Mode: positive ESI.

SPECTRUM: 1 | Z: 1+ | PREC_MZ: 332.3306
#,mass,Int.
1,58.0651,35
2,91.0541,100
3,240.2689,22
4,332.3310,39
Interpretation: Composition C23H42N+; not identified further. Likely class: Benzene and substituted derivatives. (p = 1.00). RT 1.1 min. CE 50.

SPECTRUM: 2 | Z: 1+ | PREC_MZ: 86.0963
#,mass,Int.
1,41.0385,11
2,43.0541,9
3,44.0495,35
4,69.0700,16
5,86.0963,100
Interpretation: Composition C5H12N+; not identified further. May be an in-source fragment. (p = 1.00). RT 1.1 min. CE 50.

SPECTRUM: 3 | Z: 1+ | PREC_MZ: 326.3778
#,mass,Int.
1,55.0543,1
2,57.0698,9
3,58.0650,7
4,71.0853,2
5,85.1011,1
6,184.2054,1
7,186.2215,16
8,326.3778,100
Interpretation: Composition C22H48N+; not identified further. Likely class: Organonitrogen compounds. (p = 1.00). RT 0.8 min. CE 50.

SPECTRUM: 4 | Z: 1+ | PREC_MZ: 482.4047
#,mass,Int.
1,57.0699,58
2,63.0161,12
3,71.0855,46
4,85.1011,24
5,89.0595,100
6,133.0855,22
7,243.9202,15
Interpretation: Likely formula C25H52O7 ([M+NH4]+, ion C25H56NO7+). Likely class: Organooxygen compounds. (p = 0.96). RT 0.8 min. CE 50.
Possible structures for C25H52O7 [M+NH4]+ (probability): CCCCCCCCCCCCCOCCOCCOCCOCCOCCOCCO 0.48; not listed 0.52

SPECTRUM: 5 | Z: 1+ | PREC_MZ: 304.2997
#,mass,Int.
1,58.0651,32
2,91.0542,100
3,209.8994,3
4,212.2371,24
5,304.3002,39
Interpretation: [M]+ of C21H38N: Benzododecinium, CCCCCCCCCCCC[N+](C)(C)Cc1ccccc1, or an isomer much like it. Likely class: Benzene and substituted derivatives. (p = 0.97). RT 0.9 min. CE 50.
Possible structures for C21H38N [M]+ (probability): Benzododecinium, CCCCCCCCCCCC[N+](C)(C)Cc1ccccc1 0.97; not listed 0.03

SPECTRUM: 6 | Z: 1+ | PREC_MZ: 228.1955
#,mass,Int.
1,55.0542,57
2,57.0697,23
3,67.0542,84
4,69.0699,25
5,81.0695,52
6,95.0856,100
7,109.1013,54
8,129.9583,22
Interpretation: Composition C13H26NO2+; not identified further. (p = 1.00). RT 0.8 min. CE 50.

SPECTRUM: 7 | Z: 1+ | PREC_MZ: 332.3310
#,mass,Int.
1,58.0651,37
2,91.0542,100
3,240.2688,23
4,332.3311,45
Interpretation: [M]+ of C23H42N: Benzyl-dimethyl-tetradecylammonium, CCCCCCCCCCCCCC[N+](C)(C)Cc1ccccc1, or an isomer much like it. Likely class: Benzene and substituted derivatives. (p = 0.97). RT 0.7 min. CE 50.
Possible structures for C23H42N [M]+ (probability): Benzyl-dimethyl-tetradecylammonium, CCCCCCCCCCCCCC[N+](C)(C)Cc1ccccc1 0.97; not listed 0.03

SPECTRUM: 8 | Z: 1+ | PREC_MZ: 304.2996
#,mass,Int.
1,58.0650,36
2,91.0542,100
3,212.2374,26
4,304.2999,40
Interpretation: [M]+ of C21H38N: Benzododecinium, CCCCCCCCCCCC[N+](C)(C)Cc1ccccc1, or an isomer much like it. Likely class: Benzene and substituted derivatives. (p = 0.97). RT 0.7 min. CE 50.
Possible structures for C21H38N [M]+ (probability): Benzododecinium, CCCCCCCCCCCC[N+](C)(C)Cc1ccccc1 0.97; not listed 0.03

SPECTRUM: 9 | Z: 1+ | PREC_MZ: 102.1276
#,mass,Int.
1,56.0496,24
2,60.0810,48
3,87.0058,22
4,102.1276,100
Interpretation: Composition C6H16N+; not identified further. Likely class: Organonitrogen compounds. (p = 1.00). RT 1.0 min. CE 50.

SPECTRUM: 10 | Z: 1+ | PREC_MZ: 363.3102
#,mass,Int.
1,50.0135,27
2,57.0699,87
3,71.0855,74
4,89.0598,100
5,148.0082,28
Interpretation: Likely formula C20H42O5 ([M+H]+, ion C20H43O5+). Likely class: Organooxygen compounds. (p = 0.95). RT 0.8 min. CE 50.
Possible structures for C20H42O5 [M+H]+ (probability): 3,6,9,12-Tetraoxatetracosan-1-ol, CCCCCCCCCCCCOCCOCCOCCOCCO 0.13; not listed 0.87

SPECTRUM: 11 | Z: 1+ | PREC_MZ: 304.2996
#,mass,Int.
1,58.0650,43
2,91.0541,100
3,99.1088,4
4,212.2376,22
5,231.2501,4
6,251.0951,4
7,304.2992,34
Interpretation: Composition C21H38N+; not identified further. Likely class: Benzene and substituted derivatives. (p = 1.00). RT 1.0 min. CE 50.

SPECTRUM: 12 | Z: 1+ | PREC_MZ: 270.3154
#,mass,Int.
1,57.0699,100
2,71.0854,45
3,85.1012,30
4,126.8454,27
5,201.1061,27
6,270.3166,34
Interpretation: Composition C18H40N+; not identified further. (p = 1.00). RT 0.9 min. CE 50.

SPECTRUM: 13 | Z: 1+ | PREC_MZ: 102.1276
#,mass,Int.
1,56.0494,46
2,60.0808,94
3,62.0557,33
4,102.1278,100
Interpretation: Composition C6H16N+; not identified further. Likely class: Organonitrogen compounds. (p = 1.00). RT 1.0 min. CE 50.

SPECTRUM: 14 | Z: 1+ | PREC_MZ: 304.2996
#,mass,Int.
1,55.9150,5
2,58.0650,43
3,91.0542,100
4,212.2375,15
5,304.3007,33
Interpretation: [M]+ of C21H38N: Benzododecinium, CCCCCCCCCCCC[N+](C)(C)Cc1ccccc1, or an isomer much like it. Likely class: Benzene and substituted derivatives. (p = 0.97). RT 1.0 min. CE 50.
Possible structures for C21H38N [M]+ (probability): Benzododecinium, CCCCCCCCCCCC[N+](C)(C)Cc1ccccc1 0.97; not listed 0.03

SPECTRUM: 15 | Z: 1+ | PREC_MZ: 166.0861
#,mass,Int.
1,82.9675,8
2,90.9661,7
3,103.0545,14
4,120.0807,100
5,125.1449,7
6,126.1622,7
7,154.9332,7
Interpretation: Likely formula C9H11NO2 ([M+H]+, ion C9H12NO2+). (p = 0.96). RT 0.8 min. CE 50.
Possible structures for C9H11NO2 [M+H]+ (probability): Phenylalanine, NC(Cc1ccccc1)C(=O)O 0.28; not listed 0.72

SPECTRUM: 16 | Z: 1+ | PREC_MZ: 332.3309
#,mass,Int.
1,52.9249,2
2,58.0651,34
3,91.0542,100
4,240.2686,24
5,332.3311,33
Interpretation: [M]+ of C23H42N: Benzyl-dimethyl-tetradecylammonium, CCCCCCCCCCCCCC[N+](C)(C)Cc1ccccc1, or an isomer much like it. Likely class: Benzene and substituted derivatives. (p = 0.97). RT 1.0 min. CE 50.
Possible structures for C23H42N [M]+ (probability): Benzyl-dimethyl-tetradecylammonium, CCCCCCCCCCCCCC[N+](C)(C)Cc1ccccc1 0.97; not listed 0.03

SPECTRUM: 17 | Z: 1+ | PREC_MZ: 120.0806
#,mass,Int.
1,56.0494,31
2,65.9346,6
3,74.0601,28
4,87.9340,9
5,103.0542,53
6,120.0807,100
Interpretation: Composition C8H10N+; not identified further. (p = 0.98). RT 1.1 min. CE 50.

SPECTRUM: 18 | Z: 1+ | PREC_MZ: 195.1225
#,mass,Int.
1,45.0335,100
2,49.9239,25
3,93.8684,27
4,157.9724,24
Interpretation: Composition C8H19O5+; not identified further. (p = 0.95). RT 1.1 min. CE 50.

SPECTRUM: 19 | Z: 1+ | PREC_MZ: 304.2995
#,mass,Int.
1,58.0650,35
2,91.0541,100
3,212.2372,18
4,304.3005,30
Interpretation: [M]+ of C21H38N: Benzododecinium, CCCCCCCCCCCC[N+](C)(C)Cc1ccccc1, or an isomer much like it. Likely class: Benzene and substituted derivatives. (p = 0.97). RT 1.1 min. CE 50.
Possible structures for C21H38N [M]+ (probability): Benzododecinium, CCCCCCCCCCCC[N+](C)(C)Cc1ccccc1 0.97; not listed 0.03

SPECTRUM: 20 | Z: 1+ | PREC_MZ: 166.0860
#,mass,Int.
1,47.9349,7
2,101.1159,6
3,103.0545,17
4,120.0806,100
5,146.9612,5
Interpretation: Likely formula C9H11NO2 ([M+H]+, ion C9H12NO2+). (p = 0.97). RT 1.1 min. CE 50.
Possible structures for C9H11NO2 [M+H]+ (probability): Phenylalanine, NC(Cc1ccccc1)C(=O)O 0.26; Atrolactamide, CC(O)(C(N)=O)c1ccccc1 0.04; not listed 0.70

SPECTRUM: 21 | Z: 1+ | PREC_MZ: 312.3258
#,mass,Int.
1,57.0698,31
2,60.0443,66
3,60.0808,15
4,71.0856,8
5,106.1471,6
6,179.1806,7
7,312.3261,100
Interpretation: Likely formula C20H41NO ([M+H]+, ion C20H42NO+). (p = 0.95). RT 0.8 min. CE 50.
Possible structures for C20H41NO [M+H]+ (probability): N-octadecylacetamide, CCCCCCCCCCCCCCCCCCNC(C)=O 0.46; not listed 0.54

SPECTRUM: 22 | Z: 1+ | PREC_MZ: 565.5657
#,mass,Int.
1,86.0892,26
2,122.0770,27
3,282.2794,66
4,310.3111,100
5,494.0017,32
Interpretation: Composition C36H73N2O2+; not identified further. (p = 0.90). RT 1.1 min. CE 50.
Possible structures for C36H72N2O2 [M+H]+ (probability): N-[2-(hexadecanoylamino)ethyl]octadecanamide, CCCCCCCCCCCCCCCCCC(=O)NCCNC(=O)CCCCCCCCCCCCCCC 0.26; N-[4-(hexadecanoylamino)butyl]hexadecanamide, CCCCCCCCCCCCCCCC(=O)NCCCCNC(=O)CCCCCCCCCCCCCCC 0.04; not listed 0.70

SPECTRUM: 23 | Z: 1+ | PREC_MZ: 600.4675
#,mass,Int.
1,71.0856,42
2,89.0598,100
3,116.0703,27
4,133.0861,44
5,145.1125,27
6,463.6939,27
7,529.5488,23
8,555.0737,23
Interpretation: Composition C30H66NO10+; not identified further. Likely class: Organooxygen compounds. (p = 1.00). RT 0.8 min. CE 50.

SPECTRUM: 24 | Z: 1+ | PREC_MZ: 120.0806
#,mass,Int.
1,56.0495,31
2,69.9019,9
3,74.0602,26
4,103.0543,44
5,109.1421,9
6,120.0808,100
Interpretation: Composition C8H10N+; not identified further. (p = 0.95). RT 1.0 min. CE 50.

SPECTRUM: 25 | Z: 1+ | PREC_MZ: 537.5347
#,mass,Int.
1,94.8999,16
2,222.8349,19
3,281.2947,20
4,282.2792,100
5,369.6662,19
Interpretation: Composition C34H69N2O2+; not identified further. (p = 0.98). RT 1.1 min. CE 50.
Possible structures for C34H68N2O2 [M+H]+ (probability): N-[2-(hexadecanoylamino)ethyl]hexadecanamide, CCCCCCCCCCCCCCCC(=O)NCCNC(=O)CCCCCCCCCCCCCCC 0.30; 2-hexyl-N-[2-(2-hexyldecanoylamino)ethyl]decanamide, CCCCCCCCC(CCCCCC)C(=O)NCCNC(=O)C(CCCCCC)CCCCCCCC 0.04; not listed 0.66

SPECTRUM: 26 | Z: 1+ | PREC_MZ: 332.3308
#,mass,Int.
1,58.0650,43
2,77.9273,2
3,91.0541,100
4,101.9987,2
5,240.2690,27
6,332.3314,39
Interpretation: Composition C23H42N+; not identified further. (p = 1.00). RT 0.9 min. CE 50.

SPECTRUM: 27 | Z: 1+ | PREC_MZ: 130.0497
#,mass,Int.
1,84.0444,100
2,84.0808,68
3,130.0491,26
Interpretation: Composition C5H8NO3+; not identified further. (p = 1.00). RT 1.1 min. CE 50.
Possible structures (probability): glutamic acid, NC(CCC(=O)O)C(=O)O as [M+H-H2O]+ 0.24; Pyroglutamic acid, O=C1CCC(C(=O)O)N1 as [M+H]+ 0.08; not listed 0.68

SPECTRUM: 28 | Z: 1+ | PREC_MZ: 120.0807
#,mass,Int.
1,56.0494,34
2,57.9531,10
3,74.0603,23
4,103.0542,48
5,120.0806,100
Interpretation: Composition C8H10N+; not identified further. (p = 0.98). RT 0.9 min. CE 50.

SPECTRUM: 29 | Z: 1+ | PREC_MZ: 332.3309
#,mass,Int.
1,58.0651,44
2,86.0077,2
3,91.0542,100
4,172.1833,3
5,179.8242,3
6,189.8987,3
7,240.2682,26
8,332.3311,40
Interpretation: Composition C23H42N+; not identified further. Likely class: Benzene and substituted derivatives. (p = 1.00). RT 0.9 min. CE 50.

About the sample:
MS platform: Thermo Orbitrap Exploris 240
Run type: blank
Run details: material: Bacterial cells
Dataset: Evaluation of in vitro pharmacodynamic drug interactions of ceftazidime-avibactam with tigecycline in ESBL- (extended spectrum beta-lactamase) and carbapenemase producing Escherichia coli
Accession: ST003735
